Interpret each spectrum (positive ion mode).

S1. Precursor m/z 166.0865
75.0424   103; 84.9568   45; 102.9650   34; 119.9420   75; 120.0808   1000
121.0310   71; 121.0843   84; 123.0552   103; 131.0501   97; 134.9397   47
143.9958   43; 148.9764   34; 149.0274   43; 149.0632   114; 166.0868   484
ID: C9H12NO2+; most likely C9H11NO2 as [M+H]+. No structure assigned. RT 0.6 min.
Assigned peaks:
  120.0808 = C8H10N+
  131.0501 = C9H7O+
  166.0868 = C9H12NO2+ precursor
Ranked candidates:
  Phenylalanine, NC(Cc1ccccc1)C(=O)O as [M+H]+ 0.13
  Cinnamic acid, O=C(O)C=Cc1ccccc1 as [M+NH4]+ 0.08
  other 0.79

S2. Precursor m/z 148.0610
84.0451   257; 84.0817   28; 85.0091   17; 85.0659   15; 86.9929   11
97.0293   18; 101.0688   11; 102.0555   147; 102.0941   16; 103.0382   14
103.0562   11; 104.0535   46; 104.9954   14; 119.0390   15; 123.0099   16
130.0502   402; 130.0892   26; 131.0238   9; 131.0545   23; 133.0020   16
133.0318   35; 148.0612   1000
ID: glutamic acid, NC(CCC(=O)O)C(=O)O; C5H9NO4, [M+H]+. No standard was run. RT 0.3 min.
Assigned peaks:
  84.0451 = C4H6NO+
  102.0555 = C4H8NO2+
  130.0502 = C5H8NO3+
  148.0612 = C5H10NO4+ precursor
Ranked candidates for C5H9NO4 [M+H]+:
  glutamic acid, NC(CCC(=O)O)C(=O)O 0.94
  other 0.06

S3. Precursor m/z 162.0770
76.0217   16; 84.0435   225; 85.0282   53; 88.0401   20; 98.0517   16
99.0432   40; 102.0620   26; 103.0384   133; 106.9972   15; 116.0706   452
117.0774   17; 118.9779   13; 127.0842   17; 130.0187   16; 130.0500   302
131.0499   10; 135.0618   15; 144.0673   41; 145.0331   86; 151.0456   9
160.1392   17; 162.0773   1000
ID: C6H12NO4+; most likely C6H11NO4 as [M+H]+. No structure assigned. RT 0.3 min.
Assigned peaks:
  84.0435 = C4H6NO+
  85.0282 = C4H5O2+
  88.0401 = C3H6NO2+
  99.0432 = C5H7O2+
  103.0384 = C4H7O3+
  116.0706 = C5H10NO2+
  130.0500 = C5H8NO3+
  162.0773 = C6H12NO4+ precursor
Ranked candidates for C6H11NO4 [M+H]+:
  Glutamic acid gamma methyl ester, COC(=O)CCC(N)C(=O)O 0.30
  other 0.70

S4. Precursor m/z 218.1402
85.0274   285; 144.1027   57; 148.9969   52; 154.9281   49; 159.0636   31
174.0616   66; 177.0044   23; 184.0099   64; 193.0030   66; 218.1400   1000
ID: The ion is C10H20NO4+. RT 0.8 min.
Assigned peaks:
  85.0274 = C4H5O2+
  144.1027 = C7H14NO2+
  218.1400 = C10H20NO4+ precursor

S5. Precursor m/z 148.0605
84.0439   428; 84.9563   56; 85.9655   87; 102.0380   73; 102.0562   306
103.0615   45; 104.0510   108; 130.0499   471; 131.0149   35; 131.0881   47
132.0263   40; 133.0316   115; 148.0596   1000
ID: glutamic acid, NC(CCC(=O)O)C(=O)O; C5H9NO4, [M+H]+. No standard was run. RT 0.4 min.
Assigned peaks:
  84.0439 = C4H6NO+
  102.0562 = C4H8NO2+
  130.0499 = C5H8NO3+
  148.0596 = C5H10NO4+ precursor
Ranked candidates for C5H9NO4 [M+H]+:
  glutamic acid, NC(CCC(=O)O)C(=O)O 0.92
  other 0.08

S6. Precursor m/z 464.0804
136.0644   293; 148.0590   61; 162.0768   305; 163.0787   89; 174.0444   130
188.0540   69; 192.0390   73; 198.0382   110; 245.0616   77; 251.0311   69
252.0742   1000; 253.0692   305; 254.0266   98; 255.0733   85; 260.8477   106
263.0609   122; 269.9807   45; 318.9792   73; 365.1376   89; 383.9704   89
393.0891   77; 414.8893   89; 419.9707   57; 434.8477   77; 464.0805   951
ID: N(6)-(1,2-dicarboxyethyl)-AMP, O=C(O)CC(Nc1ncnc2c1ncn2C1OC(COP(=O)(O)O)C(O)C1O)C(=O)O; C14H18N5O11P, [M+H]+. No standard was run. RT 1.5 min.
Assigned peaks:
  253.0692 = C6H14N4O5P+
  269.9807 = C9H5NO7P+
  464.0805 = C14H19N5O11P+ precursor
Ranked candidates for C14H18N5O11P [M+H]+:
  N(6)-(1,2-dicarboxyethyl)-AMP, O=C(O)CC(Nc1ncnc2c1ncn2C1OC(COP(=O)(O)O)C(O)C1O)C(=O)O 0.95
  other 0.05

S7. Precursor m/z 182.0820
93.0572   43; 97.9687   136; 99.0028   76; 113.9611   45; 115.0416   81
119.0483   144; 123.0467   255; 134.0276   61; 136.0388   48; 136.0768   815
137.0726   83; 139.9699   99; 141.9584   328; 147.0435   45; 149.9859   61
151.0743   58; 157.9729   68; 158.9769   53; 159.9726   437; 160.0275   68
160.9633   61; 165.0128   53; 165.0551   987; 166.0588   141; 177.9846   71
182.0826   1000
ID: Tyrosine, NC(Cc1ccc(O)cc1)C(=O)O; C9H11NO3, [M+H]+. No standard was run. Class: Carboxylic acids and derivatives. RT 0.6 min.
Assigned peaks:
  119.0483 = C8H7O+
  136.0388 = C7H6NO2+
  136.0768 = C8H10NO+ tyrosine immonium
  147.0435 = C9H7O2+
  165.0551 = C9H9O3+
  182.0826 = C9H12NO3+ precursor
Ranked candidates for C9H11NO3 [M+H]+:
  Tyrosine, NC(Cc1ccc(O)cc1)C(=O)O 0.91
  other 0.09

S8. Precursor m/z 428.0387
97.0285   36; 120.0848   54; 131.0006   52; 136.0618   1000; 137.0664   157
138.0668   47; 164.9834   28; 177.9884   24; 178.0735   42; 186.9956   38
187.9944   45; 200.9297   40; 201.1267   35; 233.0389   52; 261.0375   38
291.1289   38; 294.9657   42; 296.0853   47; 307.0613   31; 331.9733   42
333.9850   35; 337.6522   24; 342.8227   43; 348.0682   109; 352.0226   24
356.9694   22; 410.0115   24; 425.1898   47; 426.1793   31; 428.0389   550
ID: [M+H]+ of C10H15N5O10P2: Adenosine 5'-diphosphate, Nc1ncnc2c1ncn2C1OC(COP(=O)(O)OP(=O)(O)O)C(O)C1O, or an isomer much like it. Class: Purine nucleotides. RT 0.5 min.
Assigned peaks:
  187.9944 = C4H2N3O6+
  428.0389 = C10H16N5O10P2+ precursor
Ranked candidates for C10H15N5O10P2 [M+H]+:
  Adenosine 5'-diphosphate, Nc1ncnc2c1ncn2C1OC(COP(=O)(O)OP(=O)(O)O)C(O)C1O 0.42
  Adenosine 3',5'-diphosphate, Nc1ncnc2c1ncn2C1OC(COP(=O)(O)O)C(OP(=O)(O)O)C1O 0.12
  Nc1ncnc2c1ncn2C1OC(COP(=O)(O)O)C(O)(P(=O)(O)O)C1O 0.05
  N=c1ncn(P(=O)(O)O)c2c1ncn2C1OC(COP(=O)(O)O)C(O)C1O 0.05
  adenosine-2'-5'-diphosphate, Nc1ncnc2c1ncn2C1OC(COP(=O)(O)O)C(O)C1OP(=O)(O)O 0.03
  other 0.33

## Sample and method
Organism or sample type: Mus musculus
MS platform: Bruker impact HD (Q-TOF)
Preparation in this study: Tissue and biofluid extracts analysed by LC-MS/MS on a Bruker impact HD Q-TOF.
Treatment: saline (vehicle control)
Material: fetal liver
Time: embryonic day 17.5
Dataset: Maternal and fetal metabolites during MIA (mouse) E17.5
